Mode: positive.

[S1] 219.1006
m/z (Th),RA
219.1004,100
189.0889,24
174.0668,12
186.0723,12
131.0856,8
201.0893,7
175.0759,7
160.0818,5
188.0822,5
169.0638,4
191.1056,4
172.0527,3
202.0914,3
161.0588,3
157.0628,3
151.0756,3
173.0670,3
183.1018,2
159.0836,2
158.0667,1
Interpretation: Ion formula C13H15O3+; adduct and structure open. Estimated probability 1.00. Observed at 163 s.
Fragment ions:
131.0856 = C10H11+ (loss of C3H4O3)
151.0756 = C9H11O2+ (loss of C4H4O)
161.0588 = C10H9O2+ (loss of C3H6O)
169.0638 = C12H9O+ (loss of CH6O2)
175.0759 = C11H11O2+ (loss of C2H4O)
189.0889 = C12H13O2+ (loss of CH2O)
191.1056 = C12H15O2+ (loss of CO)
201.0893 = C13H13O2+ (loss of H2O)
219.1004 = C13H15O3+ precursor

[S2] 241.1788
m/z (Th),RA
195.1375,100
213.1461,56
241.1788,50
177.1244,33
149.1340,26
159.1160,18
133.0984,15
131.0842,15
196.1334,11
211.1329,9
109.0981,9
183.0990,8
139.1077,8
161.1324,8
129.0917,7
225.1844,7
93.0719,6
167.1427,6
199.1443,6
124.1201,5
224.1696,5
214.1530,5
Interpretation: Ion formula C14H25O3+; adduct and structure open. Estimated probability 0.96. Observed at 309 s.
Fragment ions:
129.0917 = C7H13O2+
131.0842 = C10H11+
159.1160 = C12H15+ (loss of C2H10O3)
161.1324 = C12H17+ (loss of C2H8O3)
167.1427 = C11H19O+ (loss of C3H6O2)
195.1375 = C12H19O2+ (loss of C2H6O)
211.1329 = C12H19O3+ (loss of C2H6)
213.1461 = C12H21O3+ (loss of C2H4)
241.1788 = C14H25O3+ precursor

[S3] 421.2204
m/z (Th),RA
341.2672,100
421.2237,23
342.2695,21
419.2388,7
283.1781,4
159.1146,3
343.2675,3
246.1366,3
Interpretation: Likely formula C18H38O7S ([M+Na]+, ion C18H38NaO7S+). Likely class: Organic sulfuric acids and derivatives. Estimated probability 0.95. Observed at 356 s.
Ranked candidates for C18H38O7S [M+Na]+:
2-[2-(2-dodecoxyethoxy)ethoxy]ethyl hydrogen sulfate, CCCCCCCCCCCCOCCOCCOCCOS(=O)(=O)O, p=46%
something else, p=54%
Fragment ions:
341.2672 = C18H38NaO4+ (loss of SO3)
421.2237 = C18H38NaO7S+ precursor

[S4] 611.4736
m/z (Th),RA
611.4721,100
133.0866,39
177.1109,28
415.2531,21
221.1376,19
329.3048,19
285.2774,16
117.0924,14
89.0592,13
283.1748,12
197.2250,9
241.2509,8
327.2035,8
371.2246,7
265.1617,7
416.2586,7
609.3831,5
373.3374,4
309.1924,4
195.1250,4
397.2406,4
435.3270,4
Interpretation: Likely formula C32H66O10 ([M+H]+, ion C32H67O10+). Likely class: Organooxygen compounds. Estimated probability 0.93. Observed at 438 s.
Ranked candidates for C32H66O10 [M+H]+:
CCCCCCCCCCCCCCOCCOCCOCCOCCOCCOCCOCCOCCOCCO, p=18%
something else, p=82%
Fragment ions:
89.0592 = C4H9O2+
133.0866 = C6H13O3+
177.1109 = C8H17O4+
197.2250 = C14H29+
221.1376 = C10H21O5+
241.2509 = C16H33O+
265.1617 = C12H25O6+
283.1748 = C12H27O7+
285.2774 = C18H37O2+
329.3048 = C20H41O3+
371.2246 = C16H35O9+
397.2406 = C18H37O9+
415.2531 = C18H39O10+
435.3270 = C23H47O7+
611.4721 = C32H67O10+ precursor

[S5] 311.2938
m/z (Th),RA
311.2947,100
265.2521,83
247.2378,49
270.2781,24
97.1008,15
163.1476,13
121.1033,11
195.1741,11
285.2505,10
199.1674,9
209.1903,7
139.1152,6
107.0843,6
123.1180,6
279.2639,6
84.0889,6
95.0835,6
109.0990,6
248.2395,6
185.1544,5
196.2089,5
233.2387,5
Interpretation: Ion formula C20H39O2+; adduct and structure open. Likely class: Fatty Acyls. Possibly formed in the source. Estimated probability 0.99. Observed at 459 s.
Fragment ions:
97.1008 = C7H13+
107.0843 = C8H11+
163.1476 = C12H19+
185.1544 = C11H21O2+
195.1741 = C13H23O+
199.1674 = C12H23O2+
209.1903 = C14H25O+
265.2521 = C18H33O+ (loss of C2H6O)
311.2947 = C20H39O2+ precursor

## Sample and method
Sample origin: Homo sapiens
MS platform: maXis
Preparation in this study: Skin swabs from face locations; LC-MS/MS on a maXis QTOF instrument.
Treatment: Colgate facial cleanser
Material: facial skin swab
Time: day 1, 24 hours after first use
Data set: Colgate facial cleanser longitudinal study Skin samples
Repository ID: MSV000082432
